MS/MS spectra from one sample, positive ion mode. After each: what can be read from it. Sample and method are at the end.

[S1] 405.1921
43.0167 926 C2H3O+
57.0326 799 C3H5O+
57.0690 570 C4H9+
67.0530 404 C5H7+
68.9969 484 C3HO2+
69.0327 558 C4H5O+
83.0123 765 C4H3O2+
107.0478 390 C7H7O+
119.0486 536 C8H7O+
125.0232 999 C6H5O3+
129.0699 370 C10H9+
137.0594 574 C8H9O2+
147.0798 956 C10H11O+
179.0703 559 C10H11O3+
Assignment: Ion formula C22H29O7+; adduct and structure open. Possibly formed in the source. Confidence 0.99. RT 416 s.

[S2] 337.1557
154.0645 85 C11H8N+ (C9H13NO3 lost)
155.0603 90 C10H7N2+ (C10H14O3 lost)
167.0711 51
169.0760 854 C11H9N2+ (C9H12O3 lost)
180.0806 123 C13H10N+ (C7H11NO3 lost)
181.0881 137 C13H11N+•
196.1118 152 C14H14N+ (C6H7NO3 lost)
206.0838 144 C14H10N2+•
207.0915 93 C14H11N2+ (C6H10O3 lost)
235.0856 97 C15H11N2O+ (C5H10O2 lost)
236.0708 56 C15H10NO2+ (C5H11NO lost)
239.0816 193 C14H11N2O2+ (C6H10O lost)
263.0818 999 C16H11N2O2+ (C4H10O lost)
281.0917 118 C16H13N2O3+ (C4H8 lost)
Assignment: Likely formula C20H20N2O3 ([M+H]+, ion C20H21N2O3+). Confidence 0.94. RT 428 s.

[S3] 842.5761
86.0959 464 C5H12N+
199.1819 398
227.1753 999 C12H23N2O2+
277.1568 580 C20H21O+
295.2386 531 C17H31N2O2+
340.2584 512 C18H34N3O3+
390.2381 740
408.3243 386 C28H42NO+
453.3411 320
503.3228 417
571.3856 579 C32H51N4O5+
588.4102 359
616.4056 617 C33H54N5O6+
684.4700 338
Assignment: Likely formula C45H75N7O8 ([M+H]+, ion C45H76N7O8+). Class: Carboxylic acids and derivatives. Confidence 0.95. RT 447 s.

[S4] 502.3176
85.0641 99 C5H9O+
111.0801 74
127.0749 43
133.1009 999 C10H13+
147.0805 41 C10H11O+
149.0955 254 C10H13O+
153.0909 95 C9H13O2+
171.1012 270 C9H15O3+
189.1124 215 C9H17O4+
485.2901 41 C29H41O6+ (NH3 lost)
Assignment: Level 3: C29H40O6 | [M+NH4]+ | CCCc1ccc(C2OC(C(O)CO)C3OC(c4ccc(CCC)cc4)OC(CCC)C3O2)cc1 or isomer. Compound class: Benzenoids / Benzene and substituted derivatives. RT 528 s.

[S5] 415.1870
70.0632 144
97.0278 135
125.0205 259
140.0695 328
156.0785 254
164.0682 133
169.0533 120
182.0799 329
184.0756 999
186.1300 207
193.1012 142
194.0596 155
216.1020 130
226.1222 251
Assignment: No confident match or formula. RT 496 s.

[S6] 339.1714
129.0694 189 C10H9+
130.0649 801 C9H8N+
143.0724 177 C10H9N+•
144.0803 190 C10H10N+ (C10H13NO3 lost)
154.0649 525 C11H8N+ (C9H15NO3 lost)
155.0733 347 C11H9N+•
156.0804 427 C11H10N+ (C9H13NO3 lost)
168.0805 692 C12H10N+ (C8H13NO3 lost)
169.0888 608 C12H11N+•
181.0771 160
182.0964 259 C13H12N+ (C7H11NO3 lost)
183.1040 943 C13H13N+•
198.1275 999 C14H16N+ (C6H7NO3 lost)
199.0858 274 C12H11N2O+ (C8H12O2 lost)
Assignment: Likely formula C20H22N2O3 ([M+H]+, ion C20H23N2O3+). Confidence 0.99. RT 421 s.
Possible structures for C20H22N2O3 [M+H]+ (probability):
- CC(=O)C1=C(O)C(Cc2c[nH]c3cccc(CC=C(C)C)c23)N=C1O, p=0.30
- CC(O)=C1C(=O)C2C3C4CNc5cccc(c54)CC3C(C)(C)N2C1=O, p=0.15
- CC(=O)C1=C(O)C2c3c[nH]c4cccc(c34)CC2C(C)(C)N(C)C1=O, p=0.06
- none of these, p=0.49

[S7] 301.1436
53.0376 232 C4H5+
55.0166 234 C3H3O+
79.0538 359 C6H7+
81.0325 281 C5H5O+
83.0487 999 C5H7O+
91.0532 416 C7H7+
95.0492 286 C6H7O+
97.0652 253 C6H9O+
105.0332 333 C7H5O+ (C11H16O3 lost)
105.0706 210 C8H9+ (C10H12O4 lost)
117.0695 275 C9H9+ (C9H12O4 lost)
128.0614 442 C10H8+•
129.0695 352 C10H9+ (C8H12O4 lost)
151.0751 196 C9H11O2+ (C9H10O2 lost)
Assignment: Ion formula C18H21O4+; adduct and structure open. Possibly formed in the source. Confidence 0.95. RT 375 s.

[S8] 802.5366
71.0726 41
86.0961 345 C5H12N+
87.0988 48
119.0868 48
146.9808 999 C2H5NaO4P+
463.2239 97 C25H36O6P+
597.4860 261
619.4665 643
743.4612 180 C41H69NaO8P+ (C3H9N lost)
802.5345 104 C44H78NNaO8P+ (precursor)
Assignment: Likely formula C44H78NO8P ([M+Na]+, ion C44H78NNaO8P+). Class: Glycerophospholipids. Confidence 0.93. RT 601 s.

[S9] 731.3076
67.0529 56 C5H7+
71.0838 83
160.0774 73 C7H11FNO2+
161.0778 78 C8H11F2O+
182.0821 153 C6H13FNO4+
184.0759 45
259.0495 65
351.1353 81
366.1561 999
522.2390 80
713.2987 114 C36H43F2N4O9+ (H2O lost)
Assignment: Ion C36H45F2N4O10+; neutral C36H44F2N4O10, RDBE 16; structure open. RT 491 s.

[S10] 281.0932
115.0537 49 C9H7+ (C7H6N2O3 lost)
154.0654 54 C11H8N+ (C5H5NO3 lost)
155.0615 181
167.0722 50
168.0689 115
169.0760 999 C11H9N2+ (C5H4O3 lost)
180.0798 55 C13H10N+ (C3H3NO3 lost)
205.0749 53 C14H9N2+ (C2H4O3 lost)
206.0845 78
207.0923 83 C14H11N2+ (C2H2O3 lost)
263.0825 144
Assignment: Likely formula C16H12N2O3 ([M+H]+, ion C16H13N2O3+). Confidence 0.97. RT 430 s.

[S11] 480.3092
44.0485 381 C2H6N+
62.0589 239 C2H8NO+
71.0839 31
198.1250 31 C7H21NO3P+
339.2891 434 C21H39O3+ (C2H8NO4P lost)
419.2523 63 C21H40O6P+ (C2H7NO lost)
439.1114 24
447.7963 25
462.2974 399 C23H45NO6P+ (H2O lost)
480.3080 999 C23H47NO7P+ (precursor)
Assignment: [M+H]+ of LPE 18:1, C23H46NO7P (rule-based lipid annotation). RT 441 s.

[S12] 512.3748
55.0538 98 C4H7+
57.0694 187 C4H9+
69.0692 999 C5H9+
81.0698 149 C6H9+
83.0854 183 C6H11+
95.0851 175 C7H11+
105.0693 133 C8H9+
119.0843 83 C9H11+
121.1006 73 C9H13+
131.0855 83 C10H11+
135.1165 82 C10H15+
145.1006 130 C11H13+
147.1175 100
159.1162 226 C12H15+
Assignment: Ion formula C32H50NO4+; adduct and structure open. Class: Steroids and steroid derivatives. Confidence 0.96. RT 510 s.

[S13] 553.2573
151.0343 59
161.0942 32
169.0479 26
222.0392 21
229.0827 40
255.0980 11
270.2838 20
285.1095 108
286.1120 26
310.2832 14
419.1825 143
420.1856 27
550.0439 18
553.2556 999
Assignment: Unassigned. RT 576 s.

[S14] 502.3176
43.0529 40 C3H7+
85.0286 53 C4H5O2+
85.0637 110 C5H9O+
111.0796 103 C7H11O+
127.0752 84 C7H11O2+
133.1004 999 C10H13+
135.0785 70
149.0952 283 C10H13O+
153.0901 97 C9H13O2+
171.1009 272 C9H15O3+
185.1323 72 C14H17+
189.1128 261 C12H15NO+•
Assignment: Ion formula C29H44NO6+; adduct and structure open. Class: Benzene and substituted derivatives. Confidence 1.00. RT 498 s.

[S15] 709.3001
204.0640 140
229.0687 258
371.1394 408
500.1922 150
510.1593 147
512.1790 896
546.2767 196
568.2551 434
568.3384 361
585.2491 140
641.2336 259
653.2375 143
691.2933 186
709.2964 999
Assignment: No confident match or formula. RT 565 s.

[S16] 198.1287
43.0529 56 C3H7+ (C11H9N lost)
103.0534 62 C8H7+ (C6H9N lost)
115.0531 147 C9H7+ (C5H9N lost)
127.0528 152 C10H7+ (C4H9N lost)
128.0604 170 C10H8+•
129.0704 61 C10H9+ (C4H7N lost)
141.0694 332 C11H9+ (C3H7N lost)
142.0770 50
154.0648 743 C11H8N+ (C3H8 lost)
167.0729 753
168.0811 999 C12H10N+ (C2H6 lost)
181.0880 115
182.0965 310 C13H12N+ (CH4 lost)
183.1022 60
Assignment: Ion formula C14H16N+; adduct and structure open. Confidence 0.94. RT 426 s.

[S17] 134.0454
46.0281 333 CH4NO+ (C3H4O3 lost)
70.0286 89 C3H4NO+ (CH2O2 + H2O lost)
74.0232 999 C2H4NO2+ (C2H4O2 lost)
88.0385 594 C3H6NO2+ (CH2O2 lost)
116.0324 100
134.0453 44 C4H8NO4+ (precursor)
Assignment: Putatively Aspartic acid (C4H7NO4, [M+H]+): NC(CC(=O)O)C(=O)O. Compound class: Organic acids and derivatives / Carboxylic acids and derivatives. RT 505 s.

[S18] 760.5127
57.0695 270 C4H9+
67.0534 225 C5H7+
69.0695 419 C5H9+
79.0548 140 C6H7+
81.0699 329 C6H9+
85.1009 379 C6H13+
95.0844 303 C7H11+
97.0999 198 C7H13+
109.0994 171
123.1155 135 C9H15+
184.0730 398
239.2369 159 C16H31O+
350.2673 145 C21H36NO3+
575.5020 999 C37H67O4+ (C3H8NO6P lost)
Assignment: [M+H]+ of PS 34:2, C40H74NO10P (rule-based lipid annotation). RT 479 s.

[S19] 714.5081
43.0532 249 C3H7+
44.0491 248 C2H6N+
57.0693 516 C4H9+
67.0540 328 C5H7+
69.0693 290 C5H9+
71.0855 554 C5H11+
79.0538 297 C6H7+
81.0699 451 C6H9+
83.0854 599 C6H11+
95.0844 737 C7H11+
97.1002 235 C7H13+
109.1007 250 C8H13+
135.1158 484 C10H15+
573.4861 999 C37H65O4+ (C2H8NO4P lost)
Assignment: Ion formula C39H73NO8P+; adduct and structure open. Class: Glycerophospholipids. Confidence 0.98. RT 607 s.

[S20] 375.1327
97.0649 399 C6H9O+
125.0232 603 C6H5O3+
131.0851 999 C10H11+
138.9715 398
172.9899 156
199.9776 434
291.1084 684 C16H16N2NaO2+ (C4H4O2 lost)
357.1189 418 C20H18N2NaO3+ (H2O lost)
357.1451 45
375.1301 355 C20H20N2NaO4+ (precursor)
Assignment: Likely formula C20H20N2O4 ([M+Na]+, ion C20H20N2NaO4+). This ion alone may not settle the call. Confidence 0.92. RT 359 s.

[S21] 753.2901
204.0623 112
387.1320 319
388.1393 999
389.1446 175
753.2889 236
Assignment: Unassigned. RT 492 s.

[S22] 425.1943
182.0797 84
184.0762 59
257.0756 67 C13H14NaO4+ (C10H16O2 lost)
292.1061 42
299.0885 59
322.1187 104
323.1257 984
337.0011 96
407.4042 71
408.1581 59
425.1935 999 C23H30NaO6+ (precursor)
Assignment: Likely formula C23H30O6 ([M+Na]+, ion C23H30NaO6+). This ion alone may not settle the call. Confidence 0.93. RT 381 s.

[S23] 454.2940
44.0489 438 C2H6N+
62.0593 361 C2H8NO+
313.2743 905 C19H37O3+ (C2H8NO4P lost)
393.2401 114 C19H38O6P+ (C2H7NO lost)
436.2825 522 C21H43NO6P+ (H2O lost)
454.2931 999 C21H45NO7P+ (precursor)
Assignment: Level 3: LPE 16:0 | C21H44NO7P | [M+H]+. Branching and the place of the chain on the backbone are not determined. RT 427 s.

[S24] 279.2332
67.0536 228 C5H7+
81.0697 326 C6H9+ (C12H22O2 lost)
83.0860 64 C6H11+ (C12H20O2 lost)
93.0691 68 C7H9+ (C11H22O2 lost)
95.0846 273 C7H11+ (C11H20O2 lost)
109.1003 344 C8H13+ (C10H18O2 lost)
121.1010 72 C9H13+ (C9H18O2 lost)
123.1170 196 C9H15+ (C9H16O2 lost)
137.1322 145 C10H17+ (C8H14O2 lost)
177.1277 71 C12H17O+ (C6H14O lost)
209.1531 57 C13H21O2+ (C5H10 lost)
223.1693 70 C14H23O2+ (C4H8 lost)
261.2239 61
279.2326 999 C18H31O2+ (precursor)
Assignment: Ion formula C18H31O2+; adduct and structure open. Class: Fatty Acyls. Confidence 1.00. RT 513 s.

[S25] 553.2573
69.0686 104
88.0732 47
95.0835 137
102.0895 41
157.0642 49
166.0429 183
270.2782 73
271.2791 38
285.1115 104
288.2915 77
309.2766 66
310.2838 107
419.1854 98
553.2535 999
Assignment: No confident match or formula. RT 577 s.

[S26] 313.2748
43.0534 335 C3H7+
55.0537 123 C4H7+
57.0328 299 C3H5O+
57.0694 999 C4H9+
67.0537 53 C5H7+
69.0693 94 C5H9+
71.0853 511 C5H11+
81.0696 161 C6H9+
83.0846 139 C6H11+
85.1005 344 C6H13+
95.0851 203 C7H11+
97.1000 69 C7H13+
123.1169 65 C9H15+ (C10H22O3 lost)
313.2744 156 C19H37O3+ (precursor)
Assignment: Ion formula C19H37O3+; adduct and structure open. Class: Glycerolipids. Confidence 1.00. RT 520 s.

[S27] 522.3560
86.0962 71 C5H12N+
104.1071 807 C5H14NO+
184.0734 999 C5H15NO4P+
258.1081 96 C8H21NO6P+
339.2882 62 C21H39O3+ (C5H14NO4P lost)
504.3429 137 C26H51NO6P+ (H2O lost)
522.3550 738 C26H53NO7P+ (precursor)
Assignment: Level 3: LPC 18:1 | C26H52NO7P | [M+H]+. RT 445 s.

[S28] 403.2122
81.0698 212 C6H9+
91.0536 239 C7H7+
139.0386 999 C7H7O3+
151.0752 220 C9H11O2+
167.0687 201 C9H11O3+
179.0704 226 C10H11O3+
221.0799 259 C12H13O4+ (C11H18O2 lost)
223.1114 227 C16H15O+ (C7H16O5 lost)
257.1169 391 C16H17O3+ (C7H14O3 lost)
283.1331 637 C18H19O3+ (C5H12O3 lost)
287.1221 235
301.1431 776 C18H21O4+ (C5H10O2 lost)
313.1470 206
403.2110 961 C23H31O6+ (precursor)
Assignment: Likely formula C23H30O6 ([M+H]+, ion C23H31O6+). Confidence 1.00. RT 378 s.
Possible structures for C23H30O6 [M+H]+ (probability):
- Citreoviridin, COc1cc(=O)oc(C=CC=CC=CC(C)=CC2(C)OC(C)C(C)(O)C2O)c1C, p=0.30
- Citreoviridin 1b, COc1cc(C=CC=CC=CC(C)=CC2(C)OC(C)C(C)(O)C2O)oc(=O)c1C, p=0.08
- CCC1OC(C)(C=CC=CC=CC=Cc2oc(=O)cc(OC)c2C)C(O)C1(C)O (in silico), p=0.06
- none of these, p=0.56

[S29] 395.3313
57.0692 221 C4H9+
69.0694 409 C5H9+
83.0853 96 C6H11+
125.1314 190 C9H17+
215.1464 63
237.1616 85 C18H21+ (C10H22O lost)
253.1944 301 C19H25+ (C9H18O lost)
269.1890 315 C19H25O+ (C9H18 lost)
270.1938 96
279.2089 62 C21H27+ (C7H16O lost)
293.2230 62
311.2362 232 C22H31O+ (C6H12 lost)
377.3197 289 C28H41+ (H2O lost)
395.3304 999 C28H43O+ (precursor)
Assignment: Ion formula C28H43O+; adduct and structure open. Confidence 0.98. RT 566 s.

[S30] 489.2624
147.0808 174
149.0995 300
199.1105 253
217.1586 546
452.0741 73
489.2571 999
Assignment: Unassigned. RT 582 s.

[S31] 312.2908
41.0381 283 C3H5+
43.0534 204 C3H7+
55.0536 999 C4H7+
56.0487 65 C3H6N+
57.0696 74 C4H9+
67.0538 143 C5H7+
68.0495 66 C4H6N+
69.0694 449 C5H9+
79.0541 197 C6H7+
81.0697 123 C6H9+
82.0655 89 C5H8N+
91.0536 111 C7H7+
93.0691 127 C7H9+
95.0841 59 C7H11+
Assignment: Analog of SPB 18:1;O2; mass difference +12.0000, +C. That gives C19H37NO2 ([M+H]+). The formula is firmer than the structure. RT 399 s.

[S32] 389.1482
69.0317 206 C2H6NaO+
82.0630 177 C3H9NNa+
91.0547 560 C7H7+
125.0225 603 C6H5O3+
125.0579 116 C5H10NaO2+
136.9296 238
137.0954 202 C9H13O+
139.0377 259 C7H7O3+
158.0714 249 C11H10O+•
275.1169 190 C18H15N2O+ (C3H7NaO3 lost)
305.1303 102
313.0963 162
347.1369 311
389.1483 999 C21H22N2NaO4+ (precursor)
Assignment: Likely formula C21H22N2O4 ([M+Na]+, ion C21H22N2NaO4+). Class: Isoindoles and derivatives. This ion alone may not settle the call. Confidence 0.91. RT 371 s.

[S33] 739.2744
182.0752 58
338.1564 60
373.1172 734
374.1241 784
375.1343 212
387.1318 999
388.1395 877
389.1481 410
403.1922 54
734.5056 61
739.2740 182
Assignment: Not annotated. RT 446 s.

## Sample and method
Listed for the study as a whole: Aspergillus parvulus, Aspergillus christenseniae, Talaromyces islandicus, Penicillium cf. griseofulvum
MS platform: 6545 Q-TOF LC/MS
Data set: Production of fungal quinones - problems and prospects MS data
Tags: Penicillium, quinones, toluquinone, terreic acid, anthraquinones
MassIVE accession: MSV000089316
